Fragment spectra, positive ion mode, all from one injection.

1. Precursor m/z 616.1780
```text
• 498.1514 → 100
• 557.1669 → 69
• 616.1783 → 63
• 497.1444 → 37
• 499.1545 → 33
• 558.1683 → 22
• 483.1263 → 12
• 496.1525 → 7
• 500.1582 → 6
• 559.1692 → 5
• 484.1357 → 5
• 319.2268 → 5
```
No annotation. tR 3.5 min.

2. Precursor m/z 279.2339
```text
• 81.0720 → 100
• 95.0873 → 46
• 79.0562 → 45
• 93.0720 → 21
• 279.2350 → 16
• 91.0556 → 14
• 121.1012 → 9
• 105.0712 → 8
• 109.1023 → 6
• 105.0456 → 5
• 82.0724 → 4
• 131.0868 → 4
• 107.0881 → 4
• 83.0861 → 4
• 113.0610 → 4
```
Ion formula C18H31O2+; adduct and structure open. tR 3.5 min.
Fragment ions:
- 79.0562 = C6H7+
- 81.0720 = C6H9+
- 83.0861 = C6H11+
- 91.0556 = C7H7+
- 93.0720 = C7H9+
- 95.0873 = C7H11+
- 105.0712 = C8H9+
- 107.0881 = C8H11+
- 109.1023 = C8H13+
- 113.0610 = C6H9O2+
- 121.1012 = C9H13+
- 131.0868 = C10H11+
- 279.2350 = C18H31O2+ precursor

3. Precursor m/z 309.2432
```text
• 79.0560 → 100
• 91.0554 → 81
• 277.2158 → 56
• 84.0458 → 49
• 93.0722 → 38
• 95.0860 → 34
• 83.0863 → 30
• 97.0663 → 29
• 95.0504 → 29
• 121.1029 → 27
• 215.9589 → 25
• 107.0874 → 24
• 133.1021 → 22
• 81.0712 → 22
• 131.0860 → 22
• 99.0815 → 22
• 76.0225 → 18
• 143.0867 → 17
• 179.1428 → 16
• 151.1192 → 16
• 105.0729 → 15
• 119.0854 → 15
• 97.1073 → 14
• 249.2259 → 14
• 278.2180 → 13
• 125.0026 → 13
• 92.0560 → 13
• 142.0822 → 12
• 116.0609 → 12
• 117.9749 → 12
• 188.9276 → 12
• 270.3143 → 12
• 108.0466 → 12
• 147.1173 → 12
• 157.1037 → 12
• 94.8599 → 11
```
Ion formula C19H33O3+; adduct and structure open. tR 3.6 min.
Fragment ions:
- 79.0560 = C6H7+
- 81.0712 = C6H9+
- 83.0863 = C6H11+
- 91.0554 = C7H7+
- 93.0722 = C7H9+
- 95.0504 = C6H7O+
- 95.0860 = C7H11+
- 97.0663 = C6H9O+
- 99.0815 = C6H11O+
- 105.0729 = C8H9+
- 107.0874 = C8H11+
- 119.0854 = C9H11+
- 121.1029 = C9H13+
- 131.0860 = C10H11+
- 133.1021 = C10H13+
- 143.0867 = C11H11+
- 147.1173 = C11H15+
- 157.1037 = C12H13+
- 249.2259 = C17H29O+ loss of C2H4O2

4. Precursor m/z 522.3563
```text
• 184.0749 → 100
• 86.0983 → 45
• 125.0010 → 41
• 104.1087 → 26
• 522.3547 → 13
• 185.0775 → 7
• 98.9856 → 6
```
[M+H]+ of LPC 18:1, C26H52NO7P (rule-based lipid annotation). The chain is known only by its carbons and double bonds. tR 3.5 min.
Fragment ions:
- 86.0983 = C5H12N+
- 98.9856 = H4O4P+
- 104.1087 = C5H14NO+
- 125.0010 = C2H6O4P+
- 184.0749 = C5H15NO4P+

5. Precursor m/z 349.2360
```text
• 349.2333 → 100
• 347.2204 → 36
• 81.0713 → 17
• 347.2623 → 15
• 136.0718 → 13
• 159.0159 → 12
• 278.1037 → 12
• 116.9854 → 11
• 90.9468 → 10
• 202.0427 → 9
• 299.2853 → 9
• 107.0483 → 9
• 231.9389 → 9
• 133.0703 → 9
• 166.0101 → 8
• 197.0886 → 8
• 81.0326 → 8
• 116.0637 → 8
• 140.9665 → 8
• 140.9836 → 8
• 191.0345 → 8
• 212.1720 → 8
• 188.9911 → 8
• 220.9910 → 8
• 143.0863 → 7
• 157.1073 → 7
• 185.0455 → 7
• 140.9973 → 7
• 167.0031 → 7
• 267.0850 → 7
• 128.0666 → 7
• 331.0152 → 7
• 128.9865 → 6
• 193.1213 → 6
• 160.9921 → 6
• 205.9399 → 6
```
Unassigned. tR 3.6 min.

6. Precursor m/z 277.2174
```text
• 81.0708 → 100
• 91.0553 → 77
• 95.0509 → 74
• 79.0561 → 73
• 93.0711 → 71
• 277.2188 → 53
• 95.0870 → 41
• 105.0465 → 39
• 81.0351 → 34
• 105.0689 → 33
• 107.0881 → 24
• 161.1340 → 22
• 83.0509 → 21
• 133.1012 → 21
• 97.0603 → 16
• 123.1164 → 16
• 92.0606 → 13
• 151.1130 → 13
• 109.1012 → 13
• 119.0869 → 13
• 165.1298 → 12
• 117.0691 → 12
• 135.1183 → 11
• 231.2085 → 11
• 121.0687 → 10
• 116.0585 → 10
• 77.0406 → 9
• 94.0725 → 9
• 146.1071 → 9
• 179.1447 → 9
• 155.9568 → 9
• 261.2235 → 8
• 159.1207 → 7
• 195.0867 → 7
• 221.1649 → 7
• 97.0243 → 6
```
Ion formula C18H29O2+; adduct and structure open. tR 3.6 min.
Fragment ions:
- 77.0406 = C6H5+
- 79.0561 = C6H7+
- 81.0351 = C5H5O+
- 81.0708 = C6H9+
- 83.0509 = C5H7O+
- 91.0553 = C7H7+
- 93.0711 = C7H9+
- 95.0509 = C6H7O+
- 95.0870 = C7H11+
- 107.0881 = C8H11+
- 109.1012 = C8H13+
- 119.0869 = C9H11+
- 123.1164 = C9H15+
- 133.1012 = C10H13+
- 135.1183 = C10H15+
- 151.1130 = C10H15O+
- 161.1340 = C12H17+
- 165.1298 = C11H17O+
- 179.1447 = C12H19O+ loss of C6H10O
- 277.2188 = C18H29O2+ precursor

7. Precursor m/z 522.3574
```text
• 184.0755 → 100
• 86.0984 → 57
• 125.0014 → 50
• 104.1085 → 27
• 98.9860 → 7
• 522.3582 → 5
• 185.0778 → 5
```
[M+H]+ of LPC 18:1, C26H52NO7P (rule-based lipid annotation). Double-bond position and branching are not determined. tR 3.5 min.
Fragment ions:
- 86.0984 = C5H12N+
- 98.9860 = H4O4P+
- 104.1085 = C5H14NO+
- 125.0014 = C2H6O4P+
- 522.3582 = C26H53NO7P+ precursor

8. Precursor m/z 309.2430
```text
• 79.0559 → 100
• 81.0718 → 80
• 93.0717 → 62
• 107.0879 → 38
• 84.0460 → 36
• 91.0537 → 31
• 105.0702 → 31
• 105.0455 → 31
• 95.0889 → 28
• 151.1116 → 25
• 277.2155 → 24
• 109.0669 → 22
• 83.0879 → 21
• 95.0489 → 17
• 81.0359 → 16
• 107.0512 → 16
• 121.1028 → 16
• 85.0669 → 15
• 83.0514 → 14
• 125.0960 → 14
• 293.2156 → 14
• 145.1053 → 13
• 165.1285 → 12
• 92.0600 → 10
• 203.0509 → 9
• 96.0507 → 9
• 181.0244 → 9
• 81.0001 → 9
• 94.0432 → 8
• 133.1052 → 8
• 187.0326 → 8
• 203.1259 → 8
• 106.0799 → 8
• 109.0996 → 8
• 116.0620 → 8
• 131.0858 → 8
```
Ion formula C19H33O3+; adduct and structure open. Likely class: Fatty Acyls. tR 3.6 min.
Fragment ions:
- 79.0559 = C6H7+
- 81.0359 = C5H5O+
- 81.0718 = C6H9+
- 83.0514 = C5H7O+
- 83.0879 = C6H11+
- 85.0669 = C5H9O+
- 91.0537 = C7H7+
- 93.0717 = C7H9+
- 95.0489 = C6H7O+
- 105.0702 = C8H9+
- 107.0512 = C7H7O+
- 107.0879 = C8H11+
- 109.0669 = C7H9O+
- 121.1028 = C9H13+
- 125.0960 = C8H13O+
- 131.0858 = C10H11+
- 151.1116 = C10H15O+
- 165.1285 = C11H17O+
- 293.2156 = C18H29O3+ loss of CH4

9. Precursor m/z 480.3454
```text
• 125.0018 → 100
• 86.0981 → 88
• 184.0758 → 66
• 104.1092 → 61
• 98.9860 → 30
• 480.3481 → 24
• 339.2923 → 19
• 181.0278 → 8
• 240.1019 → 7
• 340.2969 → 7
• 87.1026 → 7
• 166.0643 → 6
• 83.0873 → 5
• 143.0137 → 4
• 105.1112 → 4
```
Ion C24H51NO6P+, likely [M+H]+ of C24H50NO6P; structure open. Likely class: Glycerophospholipids. tR 3.5 min.
Fragment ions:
- 83.0873 = C6H11+
- 86.0981 = C5H12N+
- 98.9860 = H4O4P+
- 104.1092 = C5H14NO+
- 125.0018 = C2H6O4P+
- 166.0643 = C5H13NO3P+
- 181.0278 = C5H10O5P+
- 339.2923 = C21H39O3+
- 480.3481 = C24H51NO6P+ precursor

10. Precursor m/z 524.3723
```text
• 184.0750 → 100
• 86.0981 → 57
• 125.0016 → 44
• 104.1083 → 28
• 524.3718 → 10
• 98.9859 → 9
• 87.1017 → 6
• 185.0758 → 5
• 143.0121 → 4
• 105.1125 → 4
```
[M+H]+ of LPC 18:0, C26H54NO7P (rule-based lipid annotation). The spectrum gives chain length, not branching or attachment site. tR 3.7 min.
Fragment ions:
- 86.0981 = C5H12N+
- 98.9859 = H4O4P+
- 104.1083 = C5H14NO+
- 125.0016 = C2H6O4P+
- 143.0121 = C2H8O5P+
- 184.0750 = C5H15NO4P+
- 524.3718 = C26H55NO7P+ precursor

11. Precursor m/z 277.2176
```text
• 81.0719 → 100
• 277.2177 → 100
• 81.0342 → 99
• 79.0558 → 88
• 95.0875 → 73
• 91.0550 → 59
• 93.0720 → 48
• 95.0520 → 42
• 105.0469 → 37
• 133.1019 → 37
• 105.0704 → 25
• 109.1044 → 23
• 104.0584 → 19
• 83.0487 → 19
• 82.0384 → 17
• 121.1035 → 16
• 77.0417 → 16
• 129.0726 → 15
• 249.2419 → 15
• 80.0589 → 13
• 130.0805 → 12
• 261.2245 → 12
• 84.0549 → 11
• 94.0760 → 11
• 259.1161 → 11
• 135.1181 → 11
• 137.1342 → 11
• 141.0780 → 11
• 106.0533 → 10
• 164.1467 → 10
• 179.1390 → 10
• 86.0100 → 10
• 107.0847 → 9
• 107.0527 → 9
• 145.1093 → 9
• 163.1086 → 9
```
Ion formula C18H29O2+; adduct and structure open. tR 3.6 min.
Fragment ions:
- 79.0558 = C6H7+
- 81.0342 = C5H5O+
- 81.0719 = C6H9+
- 83.0487 = C5H7O+
- 91.0550 = C7H7+
- 93.0720 = C7H9+
- 95.0520 = C6H7O+
- 95.0875 = C7H11+
- 105.0704 = C8H9+
- 121.1035 = C9H13+
- 129.0726 = C10H9+
- 133.1019 = C10H13+
- 135.1181 = C10H15+
- 137.1342 = C10H17+
- 277.2177 = C18H29O2+ precursor

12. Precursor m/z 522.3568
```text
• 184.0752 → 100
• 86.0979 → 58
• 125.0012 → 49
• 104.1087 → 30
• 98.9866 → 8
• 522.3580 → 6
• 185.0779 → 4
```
Level 3: LPC 18:1 | C26H52NO7P | [M+H]+. Double-bond position and branching are not determined. tR 3.5 min.
Fragment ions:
- 86.0979 = C5H12N+
- 98.9866 = H4O4P+
- 104.1087 = C5H14NO+
- 125.0012 = C2H6O4P+
- 184.0752 = C5H15NO4P+
- 522.3580 = C26H53NO7P+ precursor

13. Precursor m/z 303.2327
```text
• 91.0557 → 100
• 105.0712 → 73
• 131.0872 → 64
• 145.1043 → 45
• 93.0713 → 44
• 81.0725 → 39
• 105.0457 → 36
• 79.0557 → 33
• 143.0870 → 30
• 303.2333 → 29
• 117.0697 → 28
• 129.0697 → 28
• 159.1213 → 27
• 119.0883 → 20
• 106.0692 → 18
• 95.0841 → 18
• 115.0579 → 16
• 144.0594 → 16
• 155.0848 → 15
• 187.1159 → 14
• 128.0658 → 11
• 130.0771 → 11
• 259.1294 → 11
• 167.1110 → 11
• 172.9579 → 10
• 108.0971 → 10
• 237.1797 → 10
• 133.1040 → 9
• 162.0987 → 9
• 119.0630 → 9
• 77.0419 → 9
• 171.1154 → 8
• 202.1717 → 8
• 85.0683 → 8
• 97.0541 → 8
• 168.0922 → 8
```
Ion formula C20H31O2+; adduct and structure open. Likely class: Steroids and steroid derivatives. tR 3.6 min.
Candidates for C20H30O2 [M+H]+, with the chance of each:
- Methyl-1-testosterone, CC12C=CC(=O)CC1CCC1C2CCC2(C)C1CCC2(C)O, p=0.07
- CC1CC2C(CCC3(C)C(O)CCC23)C2(C)C=CC(=O)CC12, p=0.04
- something else, p=0.89
Fragment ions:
- 79.0557 = C6H7+
- 81.0725 = C6H9+
- 91.0557 = C7H7+
- 93.0713 = C7H9+
- 105.0712 = C8H9+
- 117.0697 = C9H9+
- 119.0883 = C9H11+
- 129.0697 = C10H9+
- 131.0872 = C10H11+
- 133.1040 = C10H13+
- 143.0870 = C11H11+
- 145.1043 = C11H13+
- 187.1159 = C13H15O+
- 303.2333 = C20H31O2+ precursor

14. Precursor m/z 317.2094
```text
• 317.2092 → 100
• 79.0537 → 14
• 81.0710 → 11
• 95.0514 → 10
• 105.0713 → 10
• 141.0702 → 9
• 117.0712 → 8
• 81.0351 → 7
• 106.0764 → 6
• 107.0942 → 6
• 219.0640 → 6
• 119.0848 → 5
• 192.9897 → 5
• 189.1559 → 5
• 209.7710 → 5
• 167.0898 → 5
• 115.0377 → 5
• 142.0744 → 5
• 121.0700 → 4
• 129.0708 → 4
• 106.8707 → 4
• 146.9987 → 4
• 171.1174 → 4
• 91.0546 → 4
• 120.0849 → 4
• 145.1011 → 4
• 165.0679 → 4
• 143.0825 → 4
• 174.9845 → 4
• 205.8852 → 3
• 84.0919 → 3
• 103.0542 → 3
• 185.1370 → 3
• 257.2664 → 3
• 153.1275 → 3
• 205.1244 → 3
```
No annotation. tR 3.6 min.

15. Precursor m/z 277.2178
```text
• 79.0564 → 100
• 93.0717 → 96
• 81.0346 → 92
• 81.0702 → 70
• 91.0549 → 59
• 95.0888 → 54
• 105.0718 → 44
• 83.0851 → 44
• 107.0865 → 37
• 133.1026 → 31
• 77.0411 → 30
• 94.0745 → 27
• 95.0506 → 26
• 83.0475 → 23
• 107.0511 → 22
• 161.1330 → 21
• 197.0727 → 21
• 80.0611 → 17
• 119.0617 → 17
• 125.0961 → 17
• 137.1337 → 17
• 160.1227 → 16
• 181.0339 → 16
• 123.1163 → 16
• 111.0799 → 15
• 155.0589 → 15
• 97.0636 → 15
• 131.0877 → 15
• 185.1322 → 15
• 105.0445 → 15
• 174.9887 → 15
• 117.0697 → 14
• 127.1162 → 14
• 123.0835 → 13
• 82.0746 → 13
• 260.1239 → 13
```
Ion formula C18H29O2+; adduct and structure open. tR 3.6 min.
Fragment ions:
- 77.0411 = C6H5+
- 79.0564 = C6H7+
- 81.0346 = C5H5O+
- 81.0702 = C6H9+
- 83.0851 = C6H11+
- 91.0549 = C7H7+
- 93.0717 = C7H9+
- 95.0506 = C6H7O+
- 105.0718 = C8H9+
- 107.0511 = C7H7O+
- 107.0865 = C8H11+
- 111.0799 = C7H11O+
- 117.0697 = C9H9+
- 123.0835 = C8H11O+
- 123.1163 = C9H15+
- 125.0961 = C8H13O+
- 131.0877 = C10H11+
- 133.1026 = C10H13+
- 137.1337 = C10H17+
- 161.1330 = C12H17+

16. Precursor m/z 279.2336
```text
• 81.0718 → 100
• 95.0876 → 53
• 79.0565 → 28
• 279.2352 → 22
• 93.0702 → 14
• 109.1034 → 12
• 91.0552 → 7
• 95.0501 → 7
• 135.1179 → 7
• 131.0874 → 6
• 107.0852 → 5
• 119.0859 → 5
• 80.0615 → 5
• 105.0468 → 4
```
Ion formula C18H31O2+; adduct and structure open. Likely class: Fatty Acyls. tR 3.5 min.
Fragment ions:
- 79.0565 = C6H7+
- 81.0718 = C6H9+
- 91.0552 = C7H7+
- 93.0702 = C7H9+
- 95.0501 = C6H7O+
- 95.0876 = C7H11+
- 107.0852 = C8H11+
- 109.1034 = C8H13+
- 119.0859 = C9H11+
- 131.0874 = C10H11+
- 135.1179 = C10H15+
- 279.2352 = C18H31O2+ precursor

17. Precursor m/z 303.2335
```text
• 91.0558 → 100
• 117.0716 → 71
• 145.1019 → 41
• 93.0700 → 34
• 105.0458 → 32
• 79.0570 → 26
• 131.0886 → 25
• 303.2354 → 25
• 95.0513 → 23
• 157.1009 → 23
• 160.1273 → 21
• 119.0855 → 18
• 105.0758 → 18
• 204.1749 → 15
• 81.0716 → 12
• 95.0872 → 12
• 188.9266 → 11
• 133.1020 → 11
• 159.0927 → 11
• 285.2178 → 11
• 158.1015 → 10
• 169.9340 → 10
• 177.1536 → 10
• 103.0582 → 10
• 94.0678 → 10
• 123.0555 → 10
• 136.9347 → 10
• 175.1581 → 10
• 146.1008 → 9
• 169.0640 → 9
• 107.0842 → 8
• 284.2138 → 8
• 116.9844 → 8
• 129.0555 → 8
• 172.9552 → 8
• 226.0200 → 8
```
Ion formula C20H31O2+; adduct and structure open. tR 3.6 min.
Fragment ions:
- 79.0570 = C6H7+
- 81.0716 = C6H9+
- 91.0558 = C7H7+
- 93.0700 = C7H9+
- 95.0513 = C6H7O+
- 95.0872 = C7H11+
- 117.0716 = C9H9+
- 119.0855 = C9H11+
- 131.0886 = C10H11+
- 133.1020 = C10H13+
- 145.1019 = C11H13+
- 303.2354 = C20H31O2+ precursor

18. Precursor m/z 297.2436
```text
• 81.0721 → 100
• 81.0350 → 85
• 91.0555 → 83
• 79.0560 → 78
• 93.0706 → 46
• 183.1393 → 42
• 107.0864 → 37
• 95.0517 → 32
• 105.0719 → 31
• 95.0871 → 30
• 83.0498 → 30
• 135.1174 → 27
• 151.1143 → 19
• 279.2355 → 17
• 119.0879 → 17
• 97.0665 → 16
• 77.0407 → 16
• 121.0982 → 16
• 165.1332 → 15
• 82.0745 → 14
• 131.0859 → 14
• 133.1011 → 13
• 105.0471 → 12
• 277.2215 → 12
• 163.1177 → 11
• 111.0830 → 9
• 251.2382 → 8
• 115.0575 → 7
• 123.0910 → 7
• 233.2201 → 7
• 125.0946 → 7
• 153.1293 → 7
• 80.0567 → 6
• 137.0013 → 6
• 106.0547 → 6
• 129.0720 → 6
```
Ion formula C18H33O3+; adduct and structure open. tR 3.7 min.
Fragment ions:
- 77.0407 = C6H5+
- 79.0560 = C6H7+
- 81.0350 = C5H5O+
- 81.0721 = C6H9+
- 83.0498 = C5H7O+
- 91.0555 = C7H7+
- 93.0706 = C7H9+
- 95.0517 = C6H7O+
- 95.0871 = C7H11+
- 97.0665 = C6H9O+
- 105.0719 = C8H9+
- 107.0864 = C8H11+
- 111.0830 = C7H11O+
- 119.0879 = C9H11+
- 129.0720 = C10H9+
- 131.0859 = C10H11+
- 133.1011 = C10H13+
- 135.1174 = C10H15+
- 151.1143 = C10H15O+
- 153.1293 = C10H17O+
- 183.1393 = C11H19O2+
- 251.2382 = C17H31O+ loss of CH2O2
- 279.2355 = C18H31O2+ loss of H2O

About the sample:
Organism: Mus musculus
Acquired on: maXis
Preparation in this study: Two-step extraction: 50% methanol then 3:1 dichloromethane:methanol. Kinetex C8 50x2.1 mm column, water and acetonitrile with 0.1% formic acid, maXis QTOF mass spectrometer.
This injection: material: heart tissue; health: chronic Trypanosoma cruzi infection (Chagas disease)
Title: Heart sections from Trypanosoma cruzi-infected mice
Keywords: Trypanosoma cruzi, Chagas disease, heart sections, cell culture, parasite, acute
